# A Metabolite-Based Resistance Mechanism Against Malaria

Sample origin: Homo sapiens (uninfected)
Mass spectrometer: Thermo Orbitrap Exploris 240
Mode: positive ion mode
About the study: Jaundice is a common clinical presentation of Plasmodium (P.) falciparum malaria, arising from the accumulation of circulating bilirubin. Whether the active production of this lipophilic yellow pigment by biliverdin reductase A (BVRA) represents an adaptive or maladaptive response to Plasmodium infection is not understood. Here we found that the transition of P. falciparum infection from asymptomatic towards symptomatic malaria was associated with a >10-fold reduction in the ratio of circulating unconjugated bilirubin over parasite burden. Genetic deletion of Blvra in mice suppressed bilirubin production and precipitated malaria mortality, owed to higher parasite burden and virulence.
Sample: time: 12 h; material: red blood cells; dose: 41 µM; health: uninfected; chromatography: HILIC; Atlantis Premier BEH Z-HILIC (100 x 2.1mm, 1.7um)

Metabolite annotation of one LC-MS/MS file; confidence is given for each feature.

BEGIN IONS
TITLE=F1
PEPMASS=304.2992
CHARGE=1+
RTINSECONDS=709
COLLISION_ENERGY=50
58.0650 36 C3H8N+
62.0453 3
91.0541 100 C7H7+
212.2374 18 C14H30N+ (loss of C7H8)
304.2998 50 C21H38N+ (precursor)
END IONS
[M]+ of C21H38N: Benzododecinium, CCCCCCCCCCCC[N+](C)(C)Cc1ccccc1, or an isomer much like it. Likely class: Benzene and substituted derivatives.
Structure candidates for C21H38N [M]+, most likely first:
  Benzododecinium, CCCCCCCCCCCC[N+](C)(C)Cc1ccccc1, p=97%
  something else, p=3%

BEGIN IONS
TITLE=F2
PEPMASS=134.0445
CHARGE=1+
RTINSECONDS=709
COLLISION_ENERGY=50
46.0288 19 CH4NO+ (loss of C3H4O3)
70.0285 9 C3H4NO+ (loss of CH2O2 + H2O)
72.0805 35
74.0235 100 C2H4NO2+ (loss of C2H4O2)
88.0393 52 C3H6NO2+ (loss of CH2O2)
100.0457 6
116.0350 7 C4H6NO3+ (loss of H2O)
END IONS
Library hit: Aspartic acid; C4H7NO4; [M+H]+; NC(CC(=O)O)C(=O)O. Belongs to Organic acids and derivatives > Carboxylic acids and derivatives.

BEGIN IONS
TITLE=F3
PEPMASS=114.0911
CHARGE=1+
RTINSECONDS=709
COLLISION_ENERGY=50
44.0494 100 C2H6N+ (loss of C4H6O)
58.0651 6 C3H8N+ (loss of C3H4O)
72.0807 24 C4H10N+ (loss of C2H2O)
86.0598 9 C4H8NO+ (loss of C2H4)
86.0713 7
106.9767 5
114.0911 32 C6H12NO+ (precursor)
END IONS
Composition C6H12NO+; not identified further.

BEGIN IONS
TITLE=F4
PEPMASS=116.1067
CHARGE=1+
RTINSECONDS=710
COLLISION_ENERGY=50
44.0496 12 C2H6N+ (loss of C4H8O)
70.0650 100 C4H8N+ (loss of C2H6O)
72.0806 51 C4H10N+ (loss of C2H4O)
73.0840 9
91.0965 8
98.0967 11 C6H12N+ (loss of H2O)
116.1069 17 C6H14NO+ (precursor)
END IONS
Composition C6H14NO+; not identified further.

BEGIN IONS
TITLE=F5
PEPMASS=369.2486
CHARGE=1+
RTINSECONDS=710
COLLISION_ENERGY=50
58.0650 58 C3H8N+
70.0651 5 C4H8N+
84.0806 51 C5H10N+
98.0962 3 C6H12N+
116.1067 7 C6H14NO+
128.1068 6 C7H14NO+
144.1018 2 C7H14NO2+
150.0909 2
179.1173 2
196.0958 2
213.1234 2
241.1542 23 C12H21N2O3+
351.2377 2
369.2491 100 C18H33N4O4+ (precursor)
END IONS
Ion formula probably C18H33N4O4+.

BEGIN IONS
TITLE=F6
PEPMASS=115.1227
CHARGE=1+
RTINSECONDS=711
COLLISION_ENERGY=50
44.0494 6 C2H6N+ (loss of C4H9N)
55.0541 19 C4H7+ (loss of C2H8N2)
70.0652 9 C4H8N+ (loss of C2H7N)
72.0806 100 C4H10N+ (loss of C2H5N)
98.0964 6 C6H12N+ (loss of NH3)
115.1234 7 C6H15N2+ (precursor)
END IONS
Likely formula C6H14N2 ([M+H]+, ion C6H15N2+).
Structure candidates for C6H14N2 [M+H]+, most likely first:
  2,4,5-trimethylimidazolidine, CC1NC(C)C(C)N1, p=5%
  2-methyl-1,3-diazepane, CC1NCCCCN1, p=4%
  N'-ethenylbutane-1,4-diamine, C=CNCCCCN, p=4%
  2-(aziridin-1-yl)-2-methylpropan-1-amine, CC(C)(CN)N1CC1, p=3%
  something else, p=84%

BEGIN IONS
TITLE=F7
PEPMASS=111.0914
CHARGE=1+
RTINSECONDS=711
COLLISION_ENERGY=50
43.0541 1 C3H7+ (loss of C3H4N2)
53.0384 1
70.0650 22 C4H8N+ (loss of C2H3N)
111.0915 100 C6H11N2+ (precursor)
END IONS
Composition C6H11N2+; not identified further.

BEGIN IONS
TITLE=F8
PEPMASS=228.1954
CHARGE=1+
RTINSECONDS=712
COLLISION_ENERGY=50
58.0649 10 C3H8N+
60.0808 21 C3H10N+
70.0651 100 C4H8N+
95.0855 22 C7H11+
124.0762 14 C7H10NO+
141.1024 18
169.0975 20
END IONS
Composition C13H26NO2+; not identified further.

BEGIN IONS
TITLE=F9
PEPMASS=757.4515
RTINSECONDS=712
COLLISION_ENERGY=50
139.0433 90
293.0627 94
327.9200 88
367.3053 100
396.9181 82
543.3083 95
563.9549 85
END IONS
Unassigned.

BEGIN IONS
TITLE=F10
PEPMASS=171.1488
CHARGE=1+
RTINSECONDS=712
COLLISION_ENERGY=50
46.0651 100 C2H8N+
55.0543 48 C4H7+
72.0444 72 C3H6NO+ (loss of C6H13N)
83.0854 29 C6H11+ from *C1CCCCC1
89.0710 67 C3H9N2O+ (loss of C6H10)
171.1499 61 C9H19N2O+ (precursor)
END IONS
Best structure, with high confidence: 3-Cyclohexyl-1,1-dimethylurea, CN(C)C(=O)NC1CCCCC1 (C9H18N2O, [M+H]+). Likely class: Organic carbonic acids and derivatives.
Structure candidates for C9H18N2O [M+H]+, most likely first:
  3-Cyclohexyl-1,1-dimethylurea, CN(C)C(=O)NC1CCCCC1, p=92%
  something else, p=8%

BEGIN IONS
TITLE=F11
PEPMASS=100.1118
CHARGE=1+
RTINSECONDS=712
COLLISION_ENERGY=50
55.0542 19 C4H7+ (loss of C2H7N)
83.0854 9 C6H11+ (loss of NH3)
100.1119 100 C6H14N+ (precursor)
END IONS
Composition C6H14N+; not identified further.

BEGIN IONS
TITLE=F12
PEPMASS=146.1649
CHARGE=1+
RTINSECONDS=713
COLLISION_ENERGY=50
58.0652 10 C3H8N+ (loss of C4H12N2)
72.0807 100 C4H10N+ from *CCCCN
76.8986 5
84.0806 7
112.1121 20
129.1391 9 C7H17N2+ (loss of NH3)
146.1652 9 C7H20N3+ (precursor)
END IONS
[M+H]+, C7H19N3, NCCCCNCCCN, spermidine [level 2]. Belongs to Organonitrogen compounds.

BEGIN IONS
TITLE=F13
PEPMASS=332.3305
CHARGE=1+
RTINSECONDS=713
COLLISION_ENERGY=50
58.0650 39 C3H8N+
91.0541 100 C7H7+
240.2687 24 C16H34N+ (loss of C7H8)
332.3308 62 C23H42N+ (precursor)
END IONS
[M]+ of C23H42N: Benzyl-dimethyl-tetradecylammonium, CCCCCCCCCCCCCC[N+](C)(C)Cc1ccccc1, or an isomer much like it. Likely class: Benzene and substituted derivatives.
Structure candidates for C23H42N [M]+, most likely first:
  Benzyl-dimethyl-tetradecylammonium, CCCCCCCCCCCCCC[N+](C)(C)Cc1ccccc1, p=97%
  something else, p=3%

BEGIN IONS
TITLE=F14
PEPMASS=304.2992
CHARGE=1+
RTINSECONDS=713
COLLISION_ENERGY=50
58.0650 35 C3H8N+
89.9378 2
91.0541 100 C7H7+
165.0801 3
212.2374 24 C14H30N+ (loss of C7H8)
231.9951 3
235.8863 3
278.0771 3
304.2996 57 C21H38N+ (precursor)
END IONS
[M]+ of C21H38N: Benzododecinium, CCCCCCCCCCCC[N+](C)(C)Cc1ccccc1, or an isomer much like it. Likely class: Benzene and substituted derivatives.
Structure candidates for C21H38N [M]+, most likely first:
  Benzododecinium, CCCCCCCCCCCC[N+](C)(C)Cc1ccccc1, p=97%
  something else, p=3%

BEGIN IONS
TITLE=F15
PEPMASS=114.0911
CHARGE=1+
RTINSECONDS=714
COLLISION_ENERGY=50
43.0178 7 C2H3O+ (loss of C4H9N)
44.0494 100 C2H6N+ (loss of C4H6O)
58.0648 5 C3H8N+ (loss of C3H4O)
72.0810 19 C4H10N+ (loss of C2H2O)
86.0601 8 C4H8NO+ (loss of C2H4)
86.0717 7
114.0908 25 C6H12NO+ (precursor)
END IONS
Composition C6H12NO+; not identified further.

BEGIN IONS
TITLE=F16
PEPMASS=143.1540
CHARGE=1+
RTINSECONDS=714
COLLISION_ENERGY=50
66.0150 21
72.0809 50 C4H10N+ (loss of C4H9N)
100.1123 100 C6H14N+ (loss of C2H5N)
136.0530 18
END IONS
Composition C8H19N2+; not identified further.

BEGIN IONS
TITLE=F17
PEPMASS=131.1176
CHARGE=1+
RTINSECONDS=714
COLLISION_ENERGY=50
58.0733 11
70.0651 11 C4H8N+ (loss of C2H7NO)
88.0759 17 C4H10NO+ (loss of C2H5N)
131.1178 100 C6H15N2O+ (precursor)
END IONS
Composition C6H15N2O+; not identified further.

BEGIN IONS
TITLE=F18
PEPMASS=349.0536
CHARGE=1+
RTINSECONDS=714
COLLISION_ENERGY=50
97.0283 11 C5H5O2+
137.0457 100 C5H5N4O+ from *n1cnc2c(O)ncnc21
END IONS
Neutral formula C10H13N4O8P ([M+H]+); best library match Inosine-5'-monophosphate, SMILES O=P(O)(O)OCC1OC(n2cnc3c(O)ncnc32)C(O)C1O. (Nucleosides, nucleotides, and analogues / Purine nucleotides)

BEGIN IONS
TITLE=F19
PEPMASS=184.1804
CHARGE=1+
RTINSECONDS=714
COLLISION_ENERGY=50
72.0809 100 C4H10N+
86.0966 37 C5H12N+ (loss of C5H10N2)
113.1076 55 C6H13N2+ (loss of C4H9N)
121.9530 32
124.9997 35
END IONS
Composition C10H22N3+; not identified further.

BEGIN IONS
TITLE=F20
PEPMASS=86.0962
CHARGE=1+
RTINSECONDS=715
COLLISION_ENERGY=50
44.0495 26 C2H6N+ (loss of C3H6)
69.0700 40 C5H9+ (loss of NH3)
80.1098 24
86.0964 100 C5H12N+ (precursor)
END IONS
Composition C5H12N+; not identified further. May be an in-source fragment.

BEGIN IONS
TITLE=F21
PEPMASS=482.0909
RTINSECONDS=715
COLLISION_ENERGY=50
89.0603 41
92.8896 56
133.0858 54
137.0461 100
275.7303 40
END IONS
No annotation.

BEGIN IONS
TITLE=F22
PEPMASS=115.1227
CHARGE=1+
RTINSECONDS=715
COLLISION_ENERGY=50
44.0495 5 C2H6N+ (loss of C4H9N)
55.0541 25 C4H7+ (loss of C2H8N2)
70.0654 11 C4H8N+ (loss of C2H7N)
72.0807 100 C4H10N+ (loss of C2H5N)
78.0527 3
87.0918 4
98.0512 3
98.0965 4 C6H12N+ (loss of NH3)
115.1226 7 C6H15N2+ (precursor)
END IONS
Likely formula C6H14N2 ([M+H]+, ion C6H15N2+).
Structure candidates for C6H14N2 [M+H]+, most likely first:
  2,4,5-trimethylimidazolidine, CC1NC(C)C(C)N1, p=5%
  2-methyl-1,3-diazepane, CC1NCCCCN1, p=4%
  N'-ethenylbutane-1,4-diamine, C=CNCCCCN, p=4%
  2-(aziridin-1-yl)-2-methylpropan-1-amine, CC(C)(CN)N1CC1, p=3%
  something else, p=84%

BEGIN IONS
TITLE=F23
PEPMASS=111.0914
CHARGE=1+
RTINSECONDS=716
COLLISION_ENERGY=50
42.0338 2 C2H4N+ (loss of C4H7N)
43.0540 1 C3H7+ (loss of C3H4N2)
55.0541 1 C4H7+ (loss of C2H4N2)
70.0650 22 C4H8N+ (loss of C2H3N)
111.0915 100 C6H11N2+ (precursor)
END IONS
Composition C6H11N2+; not identified further.

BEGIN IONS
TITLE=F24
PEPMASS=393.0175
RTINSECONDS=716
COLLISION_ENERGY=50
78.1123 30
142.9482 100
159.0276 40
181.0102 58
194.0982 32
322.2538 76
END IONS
No confident match or formula.

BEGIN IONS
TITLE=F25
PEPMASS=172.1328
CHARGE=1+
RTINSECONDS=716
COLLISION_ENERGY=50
52.9035 44
67.0544 100 C5H7+
74.0599 46 C3H8NO+ (loss of C6H10O)
86.0720 40
90.9527 36
109.1014 48 C8H13+ (loss of CH5NO2)
END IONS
Composition C9H18NO2+; not identified further.
Structure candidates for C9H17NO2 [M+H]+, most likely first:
  1-Amino-4-ethylcyclohexanecarboxylic acid, CCC1CCC(N)(C(=O)O)CC1, p=20%
  something else, p=80%

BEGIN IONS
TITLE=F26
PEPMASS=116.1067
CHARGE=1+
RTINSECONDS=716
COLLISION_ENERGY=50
47.0241 8
70.0651 100 C4H8N+ (loss of C2H6O)
72.0806 43 C4H10N+ (loss of C2H4O)
73.0840 13
98.0968 11 C6H12N+ (loss of H2O)
116.1071 18 C6H14NO+ (precursor)
END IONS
Composition C6H14NO+; not identified further.

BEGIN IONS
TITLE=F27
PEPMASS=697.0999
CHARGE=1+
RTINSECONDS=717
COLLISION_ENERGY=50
97.0282 6 C5H5O2+
137.0456 100 C5H5N4O+
END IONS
Ion formula probably C20H27N8O16P2+.
Structure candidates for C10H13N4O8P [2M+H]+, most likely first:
  Inosine-5'-monophosphate, O=c1nc[nH]c2c1ncn2C1OC(COP(=O)(O)O)C(O)C1O, p=30%
  something else, p=70%

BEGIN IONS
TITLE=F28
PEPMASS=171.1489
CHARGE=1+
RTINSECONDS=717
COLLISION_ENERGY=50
46.0651 88 C2H8N+
55.0542 44 C4H7+
67.0205 20
72.0441 100 C3H6NO+ (loss of C6H13N)
83.0851 25 C6H11+ from *C1CCCCC1
89.0708 58 C3H9N2O+ (loss of C6H10)
159.0496 19
171.1500 39 C9H19N2O+ (precursor)
END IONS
Best structure, with high confidence: 3-Cyclohexyl-1,1-dimethylurea, CN(C)C(=O)NC1CCCCC1 (C9H18N2O, [M+H]+). Likely class: Organic carbonic acids and derivatives.
Structure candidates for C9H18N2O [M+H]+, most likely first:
  3-Cyclohexyl-1,1-dimethylurea, CN(C)C(=O)NC1CCCCC1, p=92%
  something else, p=8%

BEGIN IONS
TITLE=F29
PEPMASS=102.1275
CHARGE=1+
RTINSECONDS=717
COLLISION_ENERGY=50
46.0650 6 C2H8N+ (loss of C4H8)
58.0652 9 C3H8N+ (loss of C3H8)
64.0834 4
65.9480 4
74.0964 12 C4H12N+ (loss of C2H4)
91.9466 4
102.1275 100 C6H16N+ (precursor)
END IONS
Composition C6H16N+; not identified further. Likely class: Organonitrogen compounds. May be an in-source fragment.

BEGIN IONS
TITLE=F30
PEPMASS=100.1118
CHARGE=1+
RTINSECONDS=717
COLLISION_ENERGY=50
55.0542 20 C4H7+ (loss of C2H7N)
56.0024 6
56.9516 6
83.0859 9 C6H11+ (loss of NH3)
86.9949 6
100.1118 100 C6H14N+ (precursor)
END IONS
Composition C6H14N+; not identified further.

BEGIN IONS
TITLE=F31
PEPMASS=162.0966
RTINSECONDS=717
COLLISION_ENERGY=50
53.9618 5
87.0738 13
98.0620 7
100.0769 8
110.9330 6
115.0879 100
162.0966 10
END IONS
Not annotated.

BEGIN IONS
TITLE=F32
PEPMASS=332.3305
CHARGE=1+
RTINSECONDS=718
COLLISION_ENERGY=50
58.0650 36 C3H8N+
91.0541 100 C7H7+
240.2684 22 C16H34N+ (loss of C7H8)
332.3308 58 C23H42N+ (precursor)
END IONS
[M]+ of C23H42N: Benzyl-dimethyl-tetradecylammonium, CCCCCCCCCCCCCC[N+](C)(C)Cc1ccccc1, or an isomer much like it. Likely class: Benzene and substituted derivatives.
Structure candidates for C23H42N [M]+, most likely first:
  Benzyl-dimethyl-tetradecylammonium, CCCCCCCCCCCCCC[N+](C)(C)Cc1ccccc1, p=96%
  something else, p=4%

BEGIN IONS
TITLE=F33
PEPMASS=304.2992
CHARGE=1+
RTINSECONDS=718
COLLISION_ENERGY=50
58.0650 30 C3H8N+
80.0055 3
91.0541 100 C7H7+
176.9323 3
212.2369 20 C14H30N+ (loss of C7H8)
304.2997 56 C21H38N+ (precursor)
END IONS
Composition C21H38N+; not identified further. Likely class: Benzene and substituted derivatives.
